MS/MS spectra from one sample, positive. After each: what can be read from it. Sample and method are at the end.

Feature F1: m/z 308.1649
308.1658	9	precursor
291.1577	22
290.1549	100	C20H20NO+ loss of H2O
274.1801	10
257.1725	18
256.1698	92
242.1552	13	C16H20NO+ loss of C4H2O
234.0910	14	C16H12NO+ loss of C4H10O
232.0764	7
206.0950	8
186.0917	23	C12H12NO+
174.0915	15	C11H12NO+
158.0606	15	C10H8NO+
91.0549	11	C7H7+
What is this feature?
C20H22NO2+; most likely C20H21NO2 as [M+H]+. No structure assigned. RT = 329 s

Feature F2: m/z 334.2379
303.2153	4
302.2121	20	C19H28NO2+ loss of CH4O
286.2078	2
285.2049	20
284.2015	100	C19H26NO+ loss of CH6O2
266.1905	2
242.1537	2
228.1386	4
226.1231	3
214.1230	5
173.0829	3
172.0756	5	C11H10NO+
158.0601	2
144.0450	2
Best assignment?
C20H32NO3+; most likely C20H31NO3 as [M+H]+. No structure assigned. RT = 356 s

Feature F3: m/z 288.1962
288.1975	12	precursor
271.1908	15
270.1849	100	C18H24NO+ loss of H2O
242.1853	7
214.1220	7	C14H16NO+ loss of C4H10O
212.1097	10
200.1021	8
172.0764	9	C11H10NO+
171.0656	9
169.0886	8
135.0805	12	C9H11O+
113.0548	7
111.0447	9	C6H7O2+
99.0427	7
What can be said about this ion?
Composition C18H26NO2+; not identified further. RT = 334 s

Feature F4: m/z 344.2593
344.2591	18	precursor
327.2525	26
326.2489	100	C22H32NO+ loss of H2O
272.2005	3
270.1856	6	C18H24NO+ loss of C4H10O
256.1740	5
242.1574	7
230.1540	4	C15H20NO+
214.1219	10	C14H16NO+
186.0905	5
172.0766	8	C11H10NO+
123.0780	5
121.1029	4
109.1007	3
Identity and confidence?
C22H34NO2+; most likely C22H33NO2 as [M+H]+. No structure assigned. RT = 382 s

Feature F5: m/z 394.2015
394.2017	23	precursor
377.1965	19
376.1927	70	C24H26NO3+ loss of H2O
359.1855	27
358.1809	100	C24H24NO2+ loss of 2 H2O
330.1845	44	C23H24NO+ loss of CH2O2 + H2O
289.1060	21
288.1016	78
276.1010	23	C18H14NO2+
274.0865	19
248.1061	19	C17H14NO+
234.0912	22	C16H12NO+
198.0555	35	C12H8NO2+
148.0402	16	C8H6NO2+
Which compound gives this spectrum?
Composition C24H28NO4+; not identified further. RT = 303 s

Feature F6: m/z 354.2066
323.1844	4
322.1811	17	C21H24NO2+ loss of CH4O
305.1736	24
304.1705	100	C21H22NO+ loss of CH6O2
276.1765	3
262.1243	3
250.1230	3
249.1129	3
248.1066	6
236.1059	3
235.0975	5
234.0923	15
206.0965	4
91.0548	5	C7H7+
What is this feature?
Composition C22H28NO3+; not identified further. RT = 336 s

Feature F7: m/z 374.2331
374.2328	26	precursor
357.2272	26
356.2221	91	C22H30NO3+ loss of H2O
339.2139	22
338.2128	100	C22H28NO2+ loss of 2 H2O
310.2164	43	C21H28NO+ loss of CH2O2 + H2O
282.1477	20
268.1335	49
254.1210	23
212.1083	15
200.0723	16
198.0557	18	C12H8NO2+
188.0721	17
186.0548	14	C11H8NO2+
What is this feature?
Composition C22H32NO4+; not identified further. RT = 320 s.
Chance of each structure for C22H31NO4 [M+H]+: 0.14 Songorine N-oxide, C=C1C2CC3(C1O)C1CC4C5(C)CCC(O)C4(C3CC2=O)C1[N+]([O-])(CC)C5; 0.86 not listed

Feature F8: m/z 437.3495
437.3501	100	precursor
420.3221	11	C24H42N3O3+ loss of NH3
379.3060	8
378.3035	19
209.0793	6	C9H11N3O3+•
175.1190	26	C6H15N4O2+
158.0926	45	C6H12N3O2+
130.0972	7	C5H12N3O+
123.0793	6
116.0712	20	C5H10NO2+
115.0886	6
112.0859	15
95.0861	8	C7H11+
81.0698	7	C6H9+
Which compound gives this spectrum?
C24H45N4O3+; most likely C24H44N4O3 as [M+H]+. No structure assigned. RT = 276 s

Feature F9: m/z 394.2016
377.1941	25
376.1905	76	C24H26NO3+ loss of H2O
359.1850	29
358.1813	100	C24H24NO2+ loss of 2 H2O
343.2098	26
342.2069	56
330.1858	50	C23H24NO+ loss of CH2O2 + H2O
324.1962	82	C21H26NO2+ loss of C3H2O2
296.2021	42	C20H26NO+ loss of C4H2O3
288.1039	67
254.1176	20	C16H16NO2+
234.0910	21	C16H12NO+
198.0559	32	C12H8NO2+
186.0559	25	C11H8NO2+
Best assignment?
Composition C24H28NO4+; not identified further. RT = 292 s

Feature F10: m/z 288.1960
288.1989	13	precursor
271.1891	23
270.1855	100	C18H24NO+ loss of H2O
228.1393	7	C15H18NO+ loss of C3H8O
226.1237	4	C15H16NO+ loss of C3H10O
214.1228	7	C14H16NO+ loss of C4H10O
212.1083	4
200.1066	7	C13H14NO+ loss of C5H12O
184.1125	4
173.0819	4
172.0758	12	C11H10NO+
171.0688	4
156.0450	8	C10H6NO+
144.0466	7
Identity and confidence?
Composition C18H26NO2+; not identified further. RT = 344 s

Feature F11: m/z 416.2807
280.2364	15
279.2330	100	C18H31O2+
173.1341	19
151.1476	15	C11H19+
149.1333	19	C11H17+
137.1335	25	C10H17+
135.1165	17	C10H15+
131.0851	14	C10H11+
123.1166	18	C9H15+
120.0443	14	C7H6NO+
109.1004	37	C8H13+
107.0852	13	C8H11+
95.0858	70	C7H11+
81.0702	44	C6H9+
Annotation?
Composition C25H38NO4+; not identified further. RT = 338 s

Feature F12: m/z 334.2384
303.2166	7
302.2101	18
288.1972	13	C18H26NO2+ loss of C2H6O
285.2052	17
284.2020	100	C19H26NO+ loss of CH6O2
277.1403	6
275.1643	6	C17H23O3+ loss of C3H9N
271.1875	12
270.1854	69	C18H24NO+ loss of C2H8O2
224.1290	64	C12H18NO3+
214.1239	11
172.0757	15	C11H10NO+
169.0861	12	C9H13O3+
123.0810	7
What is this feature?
Composition C20H32NO3+; not identified further. RT = 359 s

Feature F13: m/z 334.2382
318.1865	2
303.2158	4
302.2121	21	C19H28NO2+ loss of CH4O
286.2075	2
285.2050	18
284.2014	100	C19H26NO+ loss of CH6O2
242.1541	2
228.1384	5
226.1228	3
214.1226	5
186.0908	2
173.0823	2
172.0755	6	C11H10NO+
158.0605	2
What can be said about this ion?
C20H32NO3+; most likely C20H31NO3 as [M+H]+. No structure assigned. RT = 349 s

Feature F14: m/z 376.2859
345.2622	5
344.2590	26	C22H34NO2+ loss of CH4O
328.2549	3
327.2524	23
326.2487	100	C22H32NO+ loss of CH6O2
270.1859	3
256.1697	3
242.1552	5
228.1386	2
214.1229	3
186.0923	2
173.0822	3
172.0758	4
158.0602	2
Annotation?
C23H38NO3+; most likely C23H37NO3 as [M+H]+. No structure assigned. RT = 391 s

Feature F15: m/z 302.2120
302.2126	12	precursor
285.2058	17
284.2016	100	C19H26NO+ loss of H2O
242.1551	4
228.1378	8	C15H18NO+ loss of C4H10O
226.1228	4
214.1223	9	C14H16NO+ loss of C5H12O
186.0920	4	C12H12NO+
173.0817	5
172.0757	14	C11H10NO+
158.0591	5
156.0435	4
144.0816	4	C10H10N+
144.0447	3
Identity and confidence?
Composition C19H28NO2+; not identified further. May be an in-source fragment of F13. RT = 348 s

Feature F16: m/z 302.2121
302.2088	11	precursor
285.2047	18
284.2010	100	C19H26NO+ loss of H2O
242.1520	5
230.1555	7
228.1393	11	C15H18NO+ loss of C4H10O
226.1241	8
214.1224	12	C14H16NO+ loss of C5H12O
172.0766	17	C11H10NO+
158.0602	10	C10H8NO+
156.0431	5
144.0804	5	C10H10N+
123.0801	5
97.0649	5	C6H9O+
Best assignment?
Composition C19H28NO2+; not identified further. RT = 371 s

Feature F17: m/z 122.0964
122.0966	100	precursor
120.0780	10
107.0730	30	C7H9N+•
106.0657	25	C7H8N+ loss of CH4
95.0485	5
83.0640	3
79.0549	15	C6H7+ loss of C2H5N
77.0412	8
What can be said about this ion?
C8H12N+; most likely C8H11N as [M+H]+. No structure assigned. RT = 391 s.
Chance of each structure for C8H11N [M+H]+: 0.38 2,4,6-Trimethylpyridine, Cc1cc(C)nc(C)c1; 0.04 2,3,6-trimethylpyridine, Cc1ccc(C)c(C)n1; 0.58 not listed

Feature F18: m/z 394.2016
394.2008	18	precursor
377.1962	22
376.1915	79	C24H26NO3+ loss of H2O
359.1830	23
358.1807	100	C24H24NO2+ loss of 2 H2O
331.1891	12
330.1850	45	C23H24NO+ loss of CH2O2 + H2O
289.1061	13
288.1020	56
276.1022	22	C18H14NO2+
274.0865	13
234.0910	21	C16H12NO+
198.0556	27	C12H8NO2+
186.0547	15	C11H8NO2+
Annotation?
Composition C24H28NO4+; not identified further. RT = 302 s

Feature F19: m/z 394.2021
394.2036	18	precursor
377.1942	20
376.1922	73	C24H26NO3+ loss of H2O
359.1844	29
358.1815	100	C24H24NO2+ loss of 2 H2O
331.1891	13
330.1859	48	C23H24NO+ loss of CH2O2 + H2O
289.1049	13
288.1021	58
276.1027	19	C18H14NO2+
248.1089	10
234.0920	13	C16H12NO+
198.0547	26	C12H8NO2+
186.0556	11	C11H8NO2+
Best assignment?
Composition C24H28NO4+; not identified further. RT = 289 s

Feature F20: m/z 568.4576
568.4583	25	precursor
394.3688	6	C25H48NO2+
370.3585	3
369.3565	25
368.3533	100	C23H46NO2+
328.3228	3
312.2995	7
311.2953	27	C20H39O2+
123.1172	16	C9H15+
102.0916	9	C5H12NO+
What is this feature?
Best ion formula, uncertain: C33H62NO6+. RT = 337 s

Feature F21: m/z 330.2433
330.2390	24
313.2367	16
312.2333	100	C21H30NO+ loss of H2O
256.1705	8	C17H22NO+ loss of C4H10O
255.1225	11
242.1546	8	C16H20NO+ loss of C5H12O
197.0771	7
173.0826	6
172.0762	21	C11H10NO+
169.0870	6
157.0952	6
137.0961	8	C9H13O+
134.0594	11	C8H8NO+
123.0805	9
Which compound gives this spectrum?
Composition C21H32NO2+; not identified further. RT = 381 s

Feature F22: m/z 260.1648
243.1573	15
242.1545	100	C16H20NO+ loss of H2O
214.1582	13	C15H20N+ loss of CH2O2
186.0917	61	C12H12NO+ loss of C4H10O
174.0917	32	C11H12NO+ loss of C5H10O
173.0838	30	C11H11NO+•
171.0672	19	C11H9NO+•
158.0607	38	C10H8NO+
145.0887	16	C10H11N+•
144.0801	13	C10H10N+
143.0721	20	C10H9N+•
134.0594	14	C8H8NO+
130.0635	16
129.0572	14	C9H7N+•
What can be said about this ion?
C16H22NO2+; most likely C16H21NO2 as [M+H]+. No structure assigned. RT = 315 s

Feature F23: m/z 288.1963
288.1949	12	precursor
271.1903	16
270.1858	100	C18H24NO+ loss of H2O
228.1431	6
215.1236	5
214.1223	21	C14H16NO+ loss of C4H10O
200.1061	6
186.0940	8
173.0834	6
158.0585	10
156.0423	7
144.0827	8
123.0801	8
99.0448	6	C5H7O2+
Which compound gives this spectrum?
Composition C18H26NO2+; not identified further. RT = 341 s

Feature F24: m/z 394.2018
377.1949	20
376.1916	67	C24H26NO3+ loss of H2O
359.1837	30
358.1812	100	C24H24NO2+ loss of 2 H2O
342.2070	14
331.1874	12
330.1863	48	C23H24NO+ loss of CH2O2 + H2O
324.1977	13
289.1054	14
288.1023	57
276.1033	19	C18H14NO2+
234.0918	18	C16H12NO+
232.0755	12	C16H10NO+
198.0552	21	C12H8NO2+
Best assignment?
Composition C24H28NO4+; not identified further. RT = 290 s

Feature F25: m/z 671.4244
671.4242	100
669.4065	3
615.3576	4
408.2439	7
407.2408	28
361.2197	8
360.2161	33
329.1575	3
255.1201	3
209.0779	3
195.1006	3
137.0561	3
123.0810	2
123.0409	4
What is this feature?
Unknown. RT = 375 s

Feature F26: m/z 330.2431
313.2336	24
312.2338	100	C21H30NO+ loss of H2O
255.1222	13
183.0643	13
181.0830	18
172.0761	16	C11H10NO+
153.0958	11
149.1324	9	C11H17+
146.0625	9
123.0812	28
123.0425	9
109.0649	11	C7H9O+
97.0664	13
95.0853	9	C7H11+
Which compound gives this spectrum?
Composition C21H32NO2+; not identified further. RT = 373 s

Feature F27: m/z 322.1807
322.1837	13	precursor
305.1742	20
304.1699	100	C21H22NO+ loss of H2O
288.1962	17
271.1888	14
270.1858	81
262.1237	7	C18H16NO+ loss of C3H8O
249.1130	6
248.1080	13	C17H14NO+ loss of C4H10O
235.0981	7
234.0912	29	C16H12NO+ loss of C5H12O
206.0969	7	C15H12N+
172.0759	6	C11H10NO+
91.0549	8	C7H7+
What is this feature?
Composition C21H24NO2+; not identified further. RT = 335 s

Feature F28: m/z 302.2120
302.2129	17	precursor
285.2045	18
284.2007	100	C19H26NO+ loss of H2O
242.1531	7	C16H20NO+ loss of C3H8O
228.1401	11
226.1215	8
214.1246	13
185.1184	5
173.0828	6
172.0755	28	C11H10NO+
171.0682	6
158.0614	9
144.0800	7	C10H10N+
144.0443	5	C9H6NO+
What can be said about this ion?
Composition C19H28NO2+; not identified further. Possibly formed in the source. RT = 358 s

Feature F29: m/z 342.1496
342.1497	21	precursor
325.1429	9
324.1390	34	C23H18NO+ loss of H2O
290.1544	4
252.0971	5
251.0927	46
250.0869	100	C16H12NO2+ loss of C7H8
234.0878	6
233.0821	36
232.0762	98	C16H10NO+
205.0882	8
204.0816	11	C15H10N+
174.0555	6	C10H8NO2+
156.0451	7	C10H6NO+
What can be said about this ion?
Composition C23H20NO2+; not identified further. RT = 306 s

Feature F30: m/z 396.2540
365.2303	7
364.2276	24	C24H30NO2+ loss of CH4O
348.2242	4
347.2206	27
346.2169	100	C24H28NO+ loss of CH6O2
273.1704	4
272.1640	7	C17H22NO2+
262.1227	11
254.1548	5	C17H20NO+
250.1236	4	C17H16NO+
248.1066	5
235.0975	4
234.0912	9
91.0544	4
Which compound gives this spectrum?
C25H34NO3+; most likely C25H33NO3 as [M+H]+. No structure assigned. RT = 369 s

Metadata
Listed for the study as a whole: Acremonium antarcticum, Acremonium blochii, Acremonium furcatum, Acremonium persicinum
Instrument: impact HD
Preparation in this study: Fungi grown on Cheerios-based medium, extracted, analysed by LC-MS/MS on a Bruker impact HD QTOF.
Medium: Cheerios-based medium
Method: LC-MS/MS, Bruker impact HD
Dataset: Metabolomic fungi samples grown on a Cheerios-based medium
Tags: Metabolomic, fungi, Microbes, Cheerios
Accession: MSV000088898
